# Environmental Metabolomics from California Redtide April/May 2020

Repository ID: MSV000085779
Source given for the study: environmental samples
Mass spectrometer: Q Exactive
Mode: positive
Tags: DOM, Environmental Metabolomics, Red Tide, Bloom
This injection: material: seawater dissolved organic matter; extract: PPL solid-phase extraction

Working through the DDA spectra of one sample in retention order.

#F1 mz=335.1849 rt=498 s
303.1588:100[C18H23O4+ (loss of CH4O)] 335.1842:76[C19H27O5+ precursor] 247.0963:15[C14H15O4+ (loss of C5H12O)] 317.1751:13[C19H25O4+ (loss of H2O)] 285.1483:12[C18H21O3+ (loss of CH6O2)] 107.0859:11[C8H11+] 257.1532:11[C17H21O2+ (loss of C2H6O3)] 93.0704:11[C7H9+] 177.0910:10[C11H13O2+] 215.1427:10[C15H19O+] 95.0860:10[C7H11+] 145.1011:10 105.0703:10[C8H9+] 121.0649:10[C8H9O+] 81.0705:10[C6H9+] 119.0857:10[C9H11+] 109.1015:10[C8H13+] 157.1012:9[C12H13+] 95.0496:9[C6H7O+] 121.1013:9 133.1013:9 109.0651:9[C7H9O+] 219.1012:9[C13H15O3+] 243.1379:9[C16H19O2+ (loss of C3H8O3)] 159.1167:9[C12H15+] 149.0961:8 161.0959:8[C11H13O+] 275.1637:8[C17H23O3+ (loss of C2H4O2)] 123.0806:8 171.1167:8[C13H15+] 197.1325:8[C15H17+] 173.0962:8[C12H13O+] 131.0857:7 173.1326:7[C13H17+] 317.2110:7 135.0805:7
Assignment: The ion is C19H27O5+. Estimated probability 1.00.

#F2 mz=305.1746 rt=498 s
305.1744:100[C18H25O4+ precursor] 287.1644:50[C18H23O3+ (loss of H2O)] 213.0909:47 163.0754:26[C10H11O2+] 107.0859:25[C8H11+] 227.1068:25[C15H15O2+ (loss of C3H10O2)] 109.0651:25[C7H9O+] 245.1175:23[C15H17O3+ (loss of C3H8O)] 245.1541:22[C16H21O2+ (loss of C2H4O2)] 203.1066:22[C13H15O2+] 95.0860:22[C7H11+] 151.0754:21[C9H11O2+] 105.0702:21[C8H9+] 119.0857:21[C9H11+] 231.1013:20[C14H15O3+ (loss of C4H10O)] 93.0704:20[C7H9+] 81.0705:19[C6H9+] 171.1167:19[C13H15+] 259.1696:18[C17H23O2+ (loss of CH2O2)] 145.1012:18 269.1539:18[C18H21O2+ (loss of 2 H2O)] 157.1012:18[C12H13+] 131.0856:18 121.1014:18 159.1169:17[C12H15+] 185.1324:17[C14H17+] 227.1424:17[C16H19O+ (loss of C2H6O3)] 189.1274:16[C13H17O+] 133.1012:16 185.0963:16[C13H13O+] 109.1015:16[C8H13+] 149.0961:16 255.1018:16 147.0804:15[C10H11O+] 161.0961:15[C11H13O+] 123.0806:15
Assignment: The ion is C18H25O4+. Estimated probability 1.00.

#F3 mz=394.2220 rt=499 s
345.1691:100[C20H25O5+ (loss of CH7NO)] 287.1273:94 261.1118:45[C15H17O4+] 303.1586:44[C18H23O4+ (loss of C3H9NO2)] 285.1481:39[C18H21O3+] 259.1325:38[C16H19O3+] 219.1012:31[C13H15O3+] 231.1014:13[C14H15O3+] 233.1168:12[C14H17O3+] 257.1532:11[C17H21O2+] 327.1584:11[C20H23O4+ (loss of CH9NO2)] 243.1375:10[C16H19O2+] 267.1374:8[C18H19O2+] 231.1370:8 205.1220:7[C13H17O2+] 213.0908:6[C14H13O2+] 299.1635:5[C19H23O3+ (loss of C2H9NO3)] 241.1219:5 245.1167:5[C15H17O3+] 191.0699:5[C11H11O3+] 127.0753:4[C7H11O2+] 201.0907:4[C13H13O2+] 217.1218:4 177.0545:3 193.0857:3 177.0907:3 269.1168:3 261.1459:3 215.1065:3 239.1428:3 139.0751:3 107.0857:2 377.1964:2 235.0961:2 115.0754:2 149.0959:2
Assignment: Likely formula C21H28O6 ([M+NH4]+, ion C21H32NO6+). Estimated probability 0.98.

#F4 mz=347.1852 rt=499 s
347.1845:100[C20H27O5+ precursor] 329.1748:47[C20H25O4+ (loss of H2O)] 119.0857:37[C9H11+] 107.0859:37[C8H11+] 157.1011:36[C12H13+] 81.0705:33[C6H9+] 93.0703:32[C7H9+] 105.0703:32[C8H9+] 269.1539:31[C18H21O2+ (loss of C2H6O3)] 133.1013:31 95.0860:30[C7H11+] 301.1801:30[C19H25O3+ (loss of CH2O2)] 109.0652:30[C7H9O+] 145.1012:29 135.0806:29 287.1639:28[C18H23O3+ (loss of C2H4O2)] 165.0548:27[C9H9O3+] 121.1014:27 161.0960:27[C11H13O+] 131.0856:26 283.1695:26[C19H23O2+ (loss of CH2O2 + H2O)] 315.1593:26[C19H23O4+ (loss of CH4O)] 109.1014:25[C8H13+] 149.0962:24 95.0496:24[C6H7O+] 203.1067:24[C13H15O2+] 213.1273:24[C15H17O+] 311.1641:23[C20H23O3+ (loss of 2 H2O)] 91.0547:23[C7H7+] 241.1221:23[C16H17O2+] 171.1168:22[C13H15+] 79.0548:22[C6H7+] 297.1853:21 147.0804:21[C10H11O+] 199.1119:21[C14H15O+] 143.0856:21[C11H11+]
Assignment: The ion is C20H27O5+. Estimated probability 0.99.

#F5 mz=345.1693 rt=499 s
287.1276:100[C17H19O4+ (loss of C3H6O)] 259.1327:67[C16H19O3+ (loss of C4H6O2)] 219.1015:60[C13H15O3+] 261.1120:51[C15H17O4+ (loss of C5H8O)] 285.1483:46[C18H21O3+ (loss of C2H4O2)] 345.1687:39[C20H25O5+ precursor] 303.1589:37[C18H23O4+ (loss of C2H2O)] 233.1169:27[C14H17O3+] 231.1013:20[C14H15O3+] 257.1535:18[C17H21O2+ (loss of C3H4O3)] 205.1222:17[C13H17O2+] 243.1377:16[C16H19O2+] 267.1378:15[C18H19O2+ (loss of C2H6O3)] 231.1378:15[C15H19O2+] 177.0546:14[C10H9O3+] 241.1221:13[C16H17O2+] 327.1588:12[C20H23O4+ (loss of H2O)] 173.0961:11[C12H13O+] 245.1169:11[C15H17O3+] 217.1222:11[C14H17O2+] 107.0858:11[C8H11+] 213.0911:10[C14H13O2+] 135.0805:10 191.0701:10[C11H11O3+] 127.0755:10[C7H11O2+] 299.1637:9[C19H23O3+ (loss of CH2O2)] 201.0909:9[C13H13O2+] 81.0705:8[C6H9+] 215.1067:8[C14H15O2+] 149.0961:8 253.0858:8 139.0753:8[C8H11O2+] 213.1269:8[C15H17O+] 239.1428:8[C17H19O+] 171.0803:8[C12H11O+] 121.0650:7[C8H9O+]
Assignment: The ion is C20H25O5+. Estimated probability 1.00.

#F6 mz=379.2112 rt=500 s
311.1639:100[C20H23O3+ (loss of CH8O3)] 269.1534:80[C18H21O2+] 143.0705:69[C7H11O3+] 329.1743:66[C20H25O4+ (loss of CH6O2)] 115.0756:64[C6H11O2+] 283.1689:58[C19H23O2+ (loss of C2H8O4)] 157.1011:58[C12H13+] 121.0650:57[C8H9O+] 203.1067:56[C13H15O2+] 121.1013:48 145.1011:43 135.0805:42 287.1633:42 265.1587:41[C19H21O+] 183.0653:38[C9H11O4+] 163.1117:37[C11H15O+] 181.1225:37[C11H17O2+] 293.1533:34[C20H21O2+ (loss of CH10O4)] 119.0857:32[C9H11+] 159.1168:31[C12H15+] 107.0859:31[C8H11+] 301.1797:30[C19H25O3+ (loss of C2H6O3)] 379.2109:30[C21H31O6+ precursor] 223.1483:28 347.1840:28 155.0705:27[C8H11O3+] 93.0704:27[C7H9+] 175.1120:26[C12H15O+] 343.1896:26[C21H27O4+ (loss of 2 H2O)] 361.2012:26[C21H29O5+ (loss of H2O)] 133.1012:25 165.0546:25[C9H9O3+] 105.0702:24[C8H9+] 185.0961:24[C13H13O+] 135.1169:23[C10H15+] 163.0752:23[C10H11O2+]
Assignment: The ion is C21H31O6+. Estimated probability 1.00.

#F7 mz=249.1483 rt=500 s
119.0858:100[C9H11+] 249.1480:83[C15H21O3+ precursor] 165.0910:58[C10H13O2+ (loss of C5H8O)] 189.1273:48[C13H17O+ (loss of C2H4O2)] 189.0910:40[C12H13O2+ (loss of C3H8O)] 231.1378:38[C15H19O2+ (loss of H2O)] 105.0703:35[C8H9+] 203.1431:32[C14H19O+ (loss of CH2O2)] 123.0806:30 213.1273:25[C15H17O+ (loss of 2 H2O)] 147.0804:24[C10H11O+] 217.0860:23 145.1012:23 171.1167:23[C13H15+ (loss of C2H6O3)] 161.1324:21[C12H17+ (loss of C3H4O3)] 91.0547:21[C7H7+] 121.1013:19 133.1013:19 185.1325:19[C14H17+ (loss of CH2O2 + H2O)] 217.1218:19[C14H17O2+ (loss of CH4O)] 175.1116:19[C12H15O+ (loss of C3H6O2)] 83.0497:19[C5H7O+] 161.0961:18[C11H13O+ (loss of C4H8O2)] 173.0960:18[C12H13O+ (loss of C3H8O2)] 107.0859:18[C8H11+] 175.0754:18[C11H11O2+ (loss of C4H10O)] 147.1168:16[C11H15+] 143.0856:15[C11H11+] 157.1011:15[C12H13+ (loss of C3H8O3)] 93.0704:14[C7H9+] 131.0857:14 149.0961:14 81.0705:13[C6H9+] 171.0804:13[C12H11O+ (loss of C3H10O2)] 135.0806:12 109.0652:12[C7H9O+]
Assignment: The ion is C15H21O3+. Estimated probability 1.00.

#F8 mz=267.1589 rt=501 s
267.1586:100[C15H23O4+ precursor] 249.1483:95[C15H21O3+ (loss of H2O)] 235.1328:92[C14H19O3+ (loss of CH4O)] 207.1377:66[C13H19O2+ (loss of C2H4O2)] 119.0858:64[C9H11+] 189.1274:63[C13H17O+ (loss of C2H6O3)] 123.0806:56 107.0859:56[C8H11+] 165.1274:49[C11H17O+] 147.1168:48[C11H15+] 133.1013:48 161.1325:47[C12H17+] 217.1224:46[C14H17O2+ (loss of CH6O2)] 175.1118:43[C12H15O+ (loss of C3H8O3)] 105.0702:42[C8H9+] 231.1379:42[C15H19O2+ (loss of 2 H2O)] 165.0910:41[C10H13O2+] 95.0860:39[C7H11+] 209.1169:38[C12H17O3+ (loss of C3H6O)] 81.0705:37[C6H9+] 221.1532:37[C14H21O2+ (loss of CH2O2)] 121.1014:37 137.0598:37[C8H9O2+] 147.0804:35[C10H11O+] 171.1167:34[C13H15+ (loss of C2H8O4)] 109.1015:34[C8H13+] 161.0960:33[C11H13O+] 93.0704:33[C7H9+] 109.0651:32[C7H9O+] 145.1012:30 203.1431:30[C14H19O+ (loss of CH2O2 + H2O)] 157.1012:28[C12H13+] 151.0754:28[C9H11O2+] 193.0859:28[C11H13O3+ (loss of C4H10O)] 193.1221:28[C12H17O2+ (loss of C3H6O2)] 95.0496:27[C6H7O+]
Assignment: The ion is C15H23O4+. Estimated probability 1.00.

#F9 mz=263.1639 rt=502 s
263.1638:100[C16H23O3+ precursor] 149.0961:99 203.1430:21[C14H19O+ (loss of C2H4O2)] 189.1272:20[C13H17O+ (loss of C3H6O2)] 245.1535:18[C16H21O2+ (loss of H2O)] 161.0960:18[C11H13O+] 203.1067:18[C13H15O2+ (loss of C3H8O)] 95.0496:16[C6H7O+] 231.1016:16 119.0857:15[C9H11+] 147.0804:15[C10H11O+] 189.0910:14[C12H13O2+ (loss of C4H10O)] 133.1012:13 175.1480:11[C13H19+ (loss of C3H4O3)] 105.0703:11[C8H9+] 157.1010:11[C12H13+] 185.1324:11[C14H17+ (loss of C2H6O3)] 121.1013:11 143.0856:10[C11H11+] 231.1376:10[C15H19O2+ (loss of CH4O)] 107.0858:9[C8H11+] 175.1118:9[C12H15O+ (loss of C4H8O2)] 159.1167:8[C12H15+] 185.0961:8[C13H13O+ (loss of C3H10O2)] 245.1171:8 221.1172:8[C13H17O3+ (loss of C3H6)] 135.0804:8 207.1015:8[C12H15O3+ (loss of C4H8)] 93.0703:8[C7H9+] 81.0705:8[C6H9+] 131.0855:8 137.0961:7[C9H13O+] 127.0754:7[C7H11O2+] 171.1168:7[C13H15+ (loss of C3H8O3)] 109.0651:7[C7H9O+] 123.0806:7
Assignment: Likely formula C16H22O3 ([M+H]+, ion C16H23O3+). Estimated probability 0.72.

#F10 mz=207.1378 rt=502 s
207.1379:100[C13H19O2+ precursor] 85.0290:17[C4H5O2+] 147.0440:13 123.1169:13[C9H15+ (loss of C4H4O2)] 147.1168:10[C11H15+ (loss of C2H4O2)] 189.1272:9[C13H17O+ (loss of H2O)] 119.0857:8[C9H11+ (loss of C4H8O2)] 109.1015:8[C8H13+ (loss of C5H6O2)] 147.0804:7[C10H11O+ (loss of C3H8O)] 105.0702:7[C8H9+] 133.1012:7 165.0553:7 149.0961:7 189.0910:6 171.1167:5[C13H15+ (loss of 2 H2O)] 81.0705:5[C6H9+] 165.1274:4[C11H17O+ (loss of C2H2O)] 137.0597:4[C8H9O2+ (loss of C5H10)] 161.1325:4[C12H17+ (loss of CH2O2)] 161.0961:4[C11H13O+ (loss of C2H6O)] 91.0547:4[C7H7+] 121.1013:4 107.0858:4[C8H11+] 93.0703:4[C7H9+] 123.0807:3 95.0860:3[C7H11+] 109.0651:3[C7H9O+ (loss of C6H10O)] 151.0753:3[C9H11O2+ (loss of C4H8)] 133.0648:3[C9H9O+ (loss of C4H10O)] 163.1116:3[C11H15O+ (loss of C2H4O)] 145.1012:3 143.0856:3[C11H11+ (loss of C2H8O2)] 175.0753:2 156.0934:2[C12H12+•] 179.0707:2 131.0855:2
Assignment: The ion is C13H19O2+. Estimated probability 1.00.

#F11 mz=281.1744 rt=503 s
217.1222:100[C14H17O2+ (loss of C2H8O2)] 189.1273:57[C13H17O+ (loss of C3H8O3)] 171.1167:37[C13H15+] 249.1483:26[C15H21O3+ (loss of CH4O)] 157.1011:18 175.1116:13[C12H15O+] 143.0856:12[C11H11+] 161.0961:11[C11H13O+] 147.1168:11[C11H15+] 199.1116:10[C14H15O+ (loss of C2H10O3)] 105.0702:10[C8H9+] 119.0857:10[C9H11+] 133.1013:10 129.0699:8[C10H9+] 145.1012:7 147.0804:7[C10H11O+] 263.1645:7[C16H23O3+ (loss of H2O)] 173.0960:7 231.1377:7[C15H19O2+ (loss of CH6O2)] 281.1761:6[C16H25O4+ precursor] 107.0859:6[C8H11+] 131.0856:6 203.1431:6[C14H19O+ (loss of C2H6O3)] 189.0916:6 133.0649:6[C9H9O+] 221.1528:6[C14H21O2+ (loss of C2H4O2)] 203.1066:5[C13H15O2+ (loss of C3H10O2)] 123.0806:5 93.0703:5[C7H9+] 91.0547:5[C7H7+] 185.1324:5[C14H17+ (loss of C2H8O4)] 161.1325:5[C12H17+] 221.1167:5[C13H17O3+ (loss of C3H8O)] 81.0704:5[C6H9+] 109.0651:5[C7H9O+] 95.0859:4[C7H11+]
Assignment: The ion is C16H25O4+. Estimated probability 1.00.

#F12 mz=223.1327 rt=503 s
163.1117:100[C11H15O+ (loss of C2H4O2)] 191.1066:57[C12H15O2+ (loss of CH4O)] 223.1323:23[C13H19O3+ precursor] 121.0650:21[C8H9O+] 121.1013:19 145.1012:17 149.0961:16 135.1168:16[C10H15+ (loss of C3H4O3)] 119.0858:12[C9H11+] 93.0704:12[C7H9+] 107.0859:12[C8H11+] 85.0290:7[C4H5O2+] 205.1222:7[C13H17O2+ (loss of H2O)] 191.0706:6 135.0805:6 177.1273:5[C12H17O+ (loss of CH2O2)] 105.0702:5[C8H9+] 131.0856:5 79.0549:5[C6H7+] 159.1168:5[C12H15+ (loss of CH2O2 + H2O)] 91.0547:5[C7H7+] 109.1015:5[C8H13+] 81.0704:4[C6H9+] 95.0860:4[C7H11+] 167.0704:4[C9H11O3+ (loss of C4H8)] 163.0757:4 95.0496:4 123.0806:3 165.0910:3 139.1117:3 117.0701:3 137.0961:3 109.0651:3 205.1586:3 125.0962:3 83.0497:3
Assignment: The ion is C13H19O3+. Estimated probability 1.00.

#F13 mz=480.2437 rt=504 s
155.0703:100[C8H11O3+] 87.0446:57[C4H7O2+] 259.1175:29[C12H19O6+] 119.0705:28[C5H11O3+] 173.0809:27[C8H13O4+] 101.0601:25[C5H9O2+] 291.1437:22[C13H23O7+] 205.1070:22[C9H17O5+] 241.1067:9[C12H17O5+] 187.0966:7[C9H15O4+] 191.0913:6[C8H15O5+] 377.1805:5[C17H29O9+] 345.1543:4 105.0550:4 273.1328:3
Assignment: Likely formula C21H34O11 ([M+NH4]+, ion C21H38NO11+). Class: Carboxylic acids and derivatives. Estimated probability 0.99.
Ranked candidates for C21H34O11 [M+NH4]+: COC(=O)CC(C)OC(=O)CC(C)OC(=O)CC(C)OC(=O)CC(C)OC(=O)CC(C)O (in silico): 0.18 | other: 0.82

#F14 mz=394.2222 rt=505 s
345.1693:100[C20H25O5+ (loss of CH7NO)] 287.1275:82 303.1588:40[C18H23O4+ (loss of C3H9NO2)] 261.1119:38[C15H17O4+] 285.1483:33[C18H21O3+] 259.1327:31[C16H19O3+] 219.1014:24[C13H15O3+] 231.1016:10[C14H15O3+] 233.1170:10[C14H17O3+] 327.1587:9[C20H23O4+ (loss of CH9NO2)] 257.1533:9[C17H21O2+] 243.1377:8[C16H19O2+] 267.1376:7[C18H19O2+] 231.1371:6 213.0909:5[C14H13O2+] 205.1221:5[C13H17O2+] 299.1636:5[C19H23O3+ (loss of C2H9NO3)] 245.1171:4[C15H17O3+] 241.1219:4 127.0754:4 191.0702:4 201.0908:3 193.0860:3 177.0547:3 177.0908:3 217.1222:3 377.1963:2 235.0962:2 139.0753:2 215.1070:2 269.1170:2
Assignment: Likely formula C21H28O6 ([M+NH4]+, ion C21H32NO6+). Estimated probability 0.98.

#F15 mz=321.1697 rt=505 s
321.1683:100[C18H25O5+ precursor] 81.0705:51[C6H9+] 109.0651:48[C7H9O+] 119.0857:43[C9H11+] 107.0858:43[C8H11+] 95.0860:39[C7H11+] 145.1012:39 303.1593:38 303.1957:37 261.1487:37[C16H21O3+ (loss of C2H4O2)] 105.0703:35[C8H9+] 243.1383:35[C16H19O2+ (loss of C2H6O3)] 93.0704:35[C7H9+] 133.1013:34 289.1438:33 157.1011:32[C12H13+] 131.0856:32 159.1167:32[C12H15+] 109.1015:30[C8H13+] 121.1014:30 135.0806:29 137.0961:29[C9H13O+] 121.0650:29[C8H9O+] 169.1009:28[C13H13+] 183.1167:27 229.1222:27[C15H17O2+ (loss of C3H8O3)] 97.0653:26 147.0803:26[C10H11O+] 79.0548:26[C6H7+] 173.0959:26[C12H13O+] 95.0496:25[C6H7O+] 187.1118:25[C13H15O+] 161.0961:25[C11H13O+] 149.0961:25 123.0806:25 201.1276:24
Assignment: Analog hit: a known compound | CC(=O)OCC(=CC(=O)O)CCC1=C(C)CC(=O)C2C(C)(C)CCCC12C | [M+H]+ | delta -56.0626 | -C4H8. So [M+H]+ of C18H24O5. The formula is firmer than the structure.

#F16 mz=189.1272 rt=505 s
189.1273:100[C13H17O+ precursor] 174.1039:19[C12H14O+•] 133.1013:18 119.0857:14[C9H11+ (loss of C4H6O)] 161.0960:12[C11H13O+ (loss of C2H4)] 171.1167:12[C13H15+ (loss of H2O)] 147.0804:12[C10H11O+ (loss of C3H6)] 161.1324:11[C12H17+ (loss of CO)] 147.1168:8[C11H15+ (loss of C2H2O)] 143.0856:7[C11H11+ (loss of C2H6O)] 105.0702:7[C8H9+ (loss of C5H8O)] 145.1011:7 156.0934:7[C12H12+•] 91.0547:4[C7H7+ (loss of C6H10O)] 133.0649:4[C9H9O+ (loss of C4H8)] 107.0859:4[C8H11+ (loss of C5H6O)] 129.0700:3[C10H9+ (loss of C3H8O)] 131.0856:3 171.0803:3 187.1118:3 159.0805:3[C11H11O+ (loss of C2H6)] 93.0704:2[C7H9+ (loss of C6H8O)] 117.0701:2[C9H9+ (loss of C4H8O)] 128.0622:2[C10H8+•] 107.0496:2[C7H7O+ (loss of C6H10)] 81.0705:2[C6H9+] 79.0549:2[C6H7+] 135.0805:2 159.1168:2[C12H15+ (loss of CH2O)] 145.0648:2[C10H9O+ (loss of C3H8)] 160.0883:2 95.0496:2[C6H7O+ (loss of C7H10)] 95.0861:2[C7H11+ (loss of C6H6O)] 109.0650:2[C7H9O+ (loss of C6H8)] 83.0497:1[C5H7O+] 111.0806:1[C7H11O+ (loss of C6H6)]
Assignment: The ion is C13H17O+. Estimated probability 1.00.

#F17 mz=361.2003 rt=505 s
361.2006:100[C21H29O5+ precursor] 329.1750:41[C20H25O4+ (loss of CH4O)] 81.0705:31[C6H9+] 269.1539:28[C18H21O2+ (loss of C3H8O3)] 343.1906:28[C21H27O4+ (loss of H2O)] 157.1011:28[C12H13+] 127.0391:28[C6H7O3+] 107.0859:28[C8H11+] 109.0651:27[C7H9O+] 119.0857:27[C9H11+] 93.0704:27[C7H9+] 105.0702:26[C8H9+] 131.0856:25 311.1646:25[C20H23O3+ (loss of CH6O2)] 145.1011:24 133.1012:23 95.0859:23[C7H11+] 121.1013:23 91.0547:21[C7H7+] 283.1694:21[C19H23O2+ (loss of C2H6O3)] 79.0548:20[C6H7+] 135.0805:19 159.1167:19[C12H15+] 121.0650:19[C8H9O+] 109.1015:19[C8H13+] 143.0855:18[C11H11+] 149.0961:18 161.0960:18[C11H13O+] 287.1645:18[C18H23O3+ (loss of C3H6O2)] 147.0804:18[C10H11O+] 173.0960:18[C12H13O+] 283.1334:17[C18H19O3+ (loss of C3H10O2)] 199.1118:17[C14H15O+] 159.0805:17[C11H11O+] 95.0496:17[C6H7O+] 171.1168:17[C13H15+]
Assignment: The ion is C21H29O5+. Estimated probability 1.00.

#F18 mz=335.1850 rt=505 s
335.1842:100[C19H27O5+ precursor] 303.1594:62[C18H23O4+ (loss of CH4O)] 107.0859:38[C8H11+] 95.0860:37[C7H11+] 317.1753:34[C19H25O4+ (loss of H2O)] 93.0704:34[C7H9+] 121.0649:31[C8H9O+] 109.0651:30[C7H9O+] 119.0858:29[C9H11+] 109.1015:29[C8H13+] 257.1540:27[C17H21O2+ (loss of C2H6O3)] 133.1013:27 105.0703:26[C8H9+] 145.1012:26 97.1016:25[C7H13+] 135.0805:25 81.0705:24[C6H9+] 121.1014:24 123.0806:24 159.1169:23[C12H15+] 161.0960:23[C11H13O+] 149.0962:22 285.1487:22[C18H21O3+ (loss of CH6O2)] 275.1645:21[C17H23O3+ (loss of C2H4O2)] 95.0496:21[C6H7O+] 317.2117:21 131.0856:21 243.1379:20[C16H19O2+ (loss of C3H8O3)] 91.0547:19[C7H7+] 157.1011:19[C12H13+] 173.0960:19[C12H13O+] 215.1065:19[C14H15O2+] 151.0753:18[C9H11O2+] 201.1273:18[C14H17O+] 275.1280:18[C16H19O4+ (loss of C3H8O)] 171.1167:18[C13H15+]
Assignment: The ion is C19H27O5+. Estimated probability 1.00.
